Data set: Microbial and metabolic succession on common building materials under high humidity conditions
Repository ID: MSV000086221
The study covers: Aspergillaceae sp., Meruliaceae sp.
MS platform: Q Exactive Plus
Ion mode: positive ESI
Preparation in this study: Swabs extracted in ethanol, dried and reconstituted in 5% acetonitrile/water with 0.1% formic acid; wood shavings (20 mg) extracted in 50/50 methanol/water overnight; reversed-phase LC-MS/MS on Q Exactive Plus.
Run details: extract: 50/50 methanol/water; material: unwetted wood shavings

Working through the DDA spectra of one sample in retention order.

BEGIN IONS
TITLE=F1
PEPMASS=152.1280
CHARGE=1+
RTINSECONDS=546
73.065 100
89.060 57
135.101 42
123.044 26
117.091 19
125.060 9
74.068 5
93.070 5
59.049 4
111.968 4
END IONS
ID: Ion C6H18NO3+, likely [M+NH4]+ of C6H14O3; structure open. Likely class: Organooxygen compounds.
Peaks: 59.049 C3H7O+ (loss of C3H11NO2); 73.065 C4H9O+ (loss of C2H9NO2); 89.060 C4H9O2+ (loss of C2H9NO); 117.091 C6H13O2+ (loss of H2O + NH3); 135.101 C6H15O3+ (loss of NH3)
Possible structures for C6H14O3 [M+NH4]+ (probability): 0.28 2-(2-Ethoxyethoxy)ethanol, CCOCCOCCO; 0.72 none of these

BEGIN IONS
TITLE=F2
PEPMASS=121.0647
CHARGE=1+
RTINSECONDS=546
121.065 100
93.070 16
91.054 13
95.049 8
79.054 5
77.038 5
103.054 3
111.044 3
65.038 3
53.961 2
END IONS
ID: Ion formula C8H9O+; adduct and structure open.
Peaks: 65.038 C5H5+ (loss of C3H4O); 77.038 C6H5+ (loss of C2H4O); 79.054 C6H7+ (loss of C2H2O); 91.054 C7H7+ (loss of CH2O); 93.070 C7H9+ (loss of CO); 95.049 C6H7O+ (loss of C2H2); 103.054 C8H7+ (loss of H2O); 121.065 C8H9O+ precursor

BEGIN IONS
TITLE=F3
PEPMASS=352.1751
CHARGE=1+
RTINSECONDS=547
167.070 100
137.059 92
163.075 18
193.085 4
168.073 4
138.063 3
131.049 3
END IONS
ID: Ion formula C18H26NO6+; adduct and structure open.
Peaks: 137.059 C8H9O2+; 163.075 C10H11O2+; 167.070 C9H11O3+; 193.085 C11H13O3+

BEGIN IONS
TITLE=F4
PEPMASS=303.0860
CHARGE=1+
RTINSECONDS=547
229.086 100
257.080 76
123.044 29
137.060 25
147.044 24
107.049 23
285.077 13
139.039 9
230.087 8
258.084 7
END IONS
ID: Ion C16H15O6+, likely [M+H]+ of C16H14O6; structure open.
Peaks: 107.049 C7H7O+; 123.044 C7H7O2+; 137.060 C8H9O2+; 139.039 C7H7O3+; 147.044 C9H7O2+; 229.086 C14H13O3+ (loss of C2H2O3); 257.080 C15H13O4+ (loss of CH2O2); 285.077 C16H13O5+ (loss of H2O)

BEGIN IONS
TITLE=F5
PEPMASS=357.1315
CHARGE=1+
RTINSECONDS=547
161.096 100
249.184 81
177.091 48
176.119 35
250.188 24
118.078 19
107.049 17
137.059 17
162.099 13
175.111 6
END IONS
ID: Ion C18H22NaO6+, likely [M+Na]+ of C18H22O6; structure open. Another ion of the same compound would help confirm this.
Peaks: 107.049 C7H7O+; 118.078 C9H10+•; 137.059 C8H9O2+; 161.096 C11H13O+; 175.111 C12H15O+; 176.119 C12H16O+•; 177.091 C11H13O2+
